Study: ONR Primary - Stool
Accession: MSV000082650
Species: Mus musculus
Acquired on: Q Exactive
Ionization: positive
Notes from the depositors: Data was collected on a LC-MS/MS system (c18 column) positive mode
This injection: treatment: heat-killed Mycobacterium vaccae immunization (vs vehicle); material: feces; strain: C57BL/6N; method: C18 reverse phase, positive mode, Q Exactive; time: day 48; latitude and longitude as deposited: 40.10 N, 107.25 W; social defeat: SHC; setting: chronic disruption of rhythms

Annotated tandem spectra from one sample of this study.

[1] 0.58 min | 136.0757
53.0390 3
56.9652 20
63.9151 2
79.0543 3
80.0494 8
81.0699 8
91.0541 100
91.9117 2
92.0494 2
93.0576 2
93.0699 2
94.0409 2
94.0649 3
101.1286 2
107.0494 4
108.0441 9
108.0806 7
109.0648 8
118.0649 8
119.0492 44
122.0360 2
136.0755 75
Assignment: Ion formula C8H10NO+; adduct and structure open. Class: Phenols. (p = 1.00).
Peak assignments: m/z 80.0494 C5H6N+; m/z 81.0699 C6H9+; m/z 91.0541 C7H7+; m/z 108.0441 C6H6NO+; m/z 108.0806 C7H10N+; m/z 109.0648 C7H9O+; m/z 118.0649 C8H8N+; m/z 119.0492 C8H7O+; m/z 136.0755 C8H10NO+ precursor

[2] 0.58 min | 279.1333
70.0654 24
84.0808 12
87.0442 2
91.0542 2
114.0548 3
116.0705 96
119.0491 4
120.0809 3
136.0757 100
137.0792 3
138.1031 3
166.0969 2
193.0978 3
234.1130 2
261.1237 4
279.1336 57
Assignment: Level 2: tyrosyl-proline | C14H18N2O4 | [M+H]+ | NC(Cc1ccc(O)cc1)C(=O)N1CCCC1C(=O)O A positional isomer or stereoisomer could give the same spectrum.
Peak assignments: m/z 70.0654 C4H8N+ pyrrolinium (proline/pyrrolidine immonium); m/z 84.0808 C5H10N+; m/z 91.0542 C7H7+ benzyl/tropylium; m/z 114.0548 C5H8NO2+ from *N1CCCC1C(=O)O; m/z 116.0705 C5H10NO2+ from *N1CCCC1C(=O)O; m/z 119.0491 C8H7O+; m/z 120.0809 C8H10N+ phenylalanine immonium; m/z 136.0757 C8H10NO+ tyrosine immonium; m/z 234.1130 C13H16NO3+; m/z 261.1237 C14H17N2O3+; m/z 279.1336 C14H19N2O4+ precursor

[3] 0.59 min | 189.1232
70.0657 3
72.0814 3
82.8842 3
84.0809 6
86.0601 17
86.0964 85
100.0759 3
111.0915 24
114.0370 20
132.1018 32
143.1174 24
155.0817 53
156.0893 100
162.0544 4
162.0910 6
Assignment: Ion C8H17N2O3+, likely [M+H]+ of C8H16N2O3; structure open. Class: Carboxylic acids and derivatives. (p = 0.99).
Peak assignments: m/z 84.0809 C5H10N+; m/z 86.0601 C4H8NO+; m/z 86.0964 C5H12N+; m/z 111.0915 C6H11N2+; m/z 132.1018 C6H14NO2+; m/z 143.1174 C7H15N2O+; m/z 155.0817 C7H11N2O2+
Structure candidates for C8H16N2O3 [M+H]+, most likely first: 0.30 Gly-Leu, CC(C)CC(NC(=O)CN)C(=O)O; 0.05 Gly-Ile, CCC(C)C(NC(=O)CN)C(=O)O; 0.65 other

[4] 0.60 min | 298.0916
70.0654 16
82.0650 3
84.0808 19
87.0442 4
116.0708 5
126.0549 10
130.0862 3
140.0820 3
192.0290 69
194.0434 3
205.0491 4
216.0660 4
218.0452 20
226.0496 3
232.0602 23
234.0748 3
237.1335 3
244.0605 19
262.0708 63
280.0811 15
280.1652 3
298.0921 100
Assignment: Ion C13H16NO7+, likely [M+H]+ of C13H15NO7; structure open. (p = 0.85).
Peak assignments: m/z 70.0654 C4H8N+; m/z 82.0650 C5H8N+; m/z 84.0808 C5H10N+; m/z 87.0442 C4H7O2+; m/z 116.0708 C5H10NO2+; m/z 126.0549 C6H8NO2+; m/z 192.0290 C9H6NO4+; m/z 205.0491 C11H9O4+; m/z 216.0660 C12H10NO3+; m/z 218.0452 C11H8NO4+; m/z 226.0496 C13H8NO3+; m/z 232.0602 C12H10NO4+; m/z 244.0605 C13H10NO4+; m/z 262.0708 C13H12NO5+; m/z 280.0811 C13H14NO6+; m/z 298.0921 C13H16NO7+ precursor

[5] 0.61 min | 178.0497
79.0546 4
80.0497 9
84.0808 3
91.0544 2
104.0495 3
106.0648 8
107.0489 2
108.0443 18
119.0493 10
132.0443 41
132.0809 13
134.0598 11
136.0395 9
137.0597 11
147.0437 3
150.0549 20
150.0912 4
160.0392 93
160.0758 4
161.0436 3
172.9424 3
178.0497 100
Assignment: Ion formula C9H8NO3+; adduct and structure open. (p = 1.00).
Peak assignments: m/z 79.0546 C6H7+; m/z 80.0497 C5H6N+; m/z 106.0648 C7H8N+; m/z 108.0443 C6H6NO+; m/z 119.0493 C8H7O+; m/z 132.0443 C8H6NO+; m/z 134.0598 C8H8NO+; m/z 136.0395 C7H6NO2+; m/z 150.0549 C8H8NO2+; m/z 160.0392 C9H6NO2+; m/z 178.0497 C9H8NO3+ precursor

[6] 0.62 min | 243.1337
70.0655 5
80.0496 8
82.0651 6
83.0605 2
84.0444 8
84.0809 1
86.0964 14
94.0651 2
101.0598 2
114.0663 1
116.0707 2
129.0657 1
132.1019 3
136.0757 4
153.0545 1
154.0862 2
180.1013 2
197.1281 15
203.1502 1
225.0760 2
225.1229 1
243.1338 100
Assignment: Ion formula C11H19N2O4+; adduct and structure open. Class: Carboxylic acids and derivatives. (p = 1.00).
Peak assignments: m/z 70.0655 C4H8N+; m/z 80.0496 C5H6N+; m/z 82.0651 C5H8N+; m/z 83.0605 C4H7N2+; m/z 84.0444 C4H6NO+; m/z 84.0809 C5H10N+; m/z 86.0964 C5H12N+; m/z 94.0651 C6H8N+; m/z 101.0598 C5H9O2+; m/z 116.0707 C5H10NO2+; m/z 129.0657 C5H9N2O2+; m/z 132.1019 C6H14NO2+; m/z 136.0757 C8H10NO+; m/z 153.0545 C8H9O3+; m/z 154.0862 C8H12NO2+; m/z 180.1013 C10H14NO2+; m/z 197.1281 C10H17N2O2+; m/z 225.1229 C11H17N2O3+; m/z 243.1338 C11H19N2O4+ precursor

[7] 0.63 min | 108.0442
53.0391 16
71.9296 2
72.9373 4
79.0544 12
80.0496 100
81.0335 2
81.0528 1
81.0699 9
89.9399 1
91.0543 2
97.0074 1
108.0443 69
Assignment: Ion formula C6H6NO+; adduct and structure open. (p = 1.00).
Peak assignments: m/z 53.0391 C4H5+; m/z 80.0496 C5H6N+; m/z 108.0443 C6H6NO+ precursor

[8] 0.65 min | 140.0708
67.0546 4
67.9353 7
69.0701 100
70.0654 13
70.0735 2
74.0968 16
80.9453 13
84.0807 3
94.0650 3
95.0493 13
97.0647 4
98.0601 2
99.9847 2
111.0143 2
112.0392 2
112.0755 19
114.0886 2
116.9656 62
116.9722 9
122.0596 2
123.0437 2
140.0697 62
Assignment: Ion formula C7H10NO2+; adduct and structure open. (p = 0.99).
Peak assignments: m/z 69.0701 C5H9+; m/z 70.0654 C4H8N+; m/z 95.0493 C6H7O+; m/z 112.0755 C6H10NO+; m/z 140.0697 C7H10NO2+ precursor

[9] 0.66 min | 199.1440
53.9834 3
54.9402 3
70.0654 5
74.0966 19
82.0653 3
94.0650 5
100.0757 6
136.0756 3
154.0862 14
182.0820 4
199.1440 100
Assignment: Ion formula C10H19N2O2+; adduct and structure open. (p = 0.93).
Peak assignments: m/z 70.0654 C4H8N+; m/z 74.0966 C4H12N+; m/z 82.0653 C5H8N+; m/z 94.0650 C6H8N+; m/z 100.0757 C5H10NO+; m/z 136.0756 C8H10NO+; m/z 154.0862 C8H12NO2+; m/z 199.1440 C10H19N2O2+ precursor

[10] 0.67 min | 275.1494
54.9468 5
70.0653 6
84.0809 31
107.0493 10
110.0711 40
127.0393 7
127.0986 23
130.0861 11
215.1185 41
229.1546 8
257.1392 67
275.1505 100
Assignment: Ion formula C14H19N4O2+; adduct and structure open. (p = 0.97).
Peak assignments: m/z 70.0653 C4H8N+; m/z 84.0809 C5H10N+; m/z 107.0493 C7H7O+; m/z 110.0711 C5H8N3+; m/z 127.0986 C5H11N4+; m/z 130.0861 C6H12NO2+; m/z 215.1185 C13H15N2O+; m/z 257.1392 C14H17N4O+; m/z 275.1505 C14H19N4O2+ precursor

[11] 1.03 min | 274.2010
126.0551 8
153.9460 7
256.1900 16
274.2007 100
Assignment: Ion formula C14H28NO4+; adduct and structure open. (p = 0.96).
Peak assignments: m/z 126.0551 C6H8NO2+; m/z 256.1900 C14H26NO3+; m/z 274.2007 C14H28NO4+ precursor

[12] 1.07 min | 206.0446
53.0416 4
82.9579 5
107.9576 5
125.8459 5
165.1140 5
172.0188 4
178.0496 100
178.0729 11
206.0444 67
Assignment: Ion C10H8NO4+, likely [M+H]+ of C10H7NO4; structure open. (p = 0.95).
Peak assignments: m/z 178.0496 C9H8NO3+; m/z 206.0444 C10H8NO4+ precursor
Structure candidates for C10H7NO4 [M+H]+, most likely first: 0.49 xanthurenic acid, O=C(O)c1cc(O)c2cccc(O)c2n1; 0.05 8,9-dihydro-7H-furo[3,4-g]indolizine-1,3,5-trione, O=C1OC(=O)c2c1cc(=O)n1c2CCC1; 0.46 other
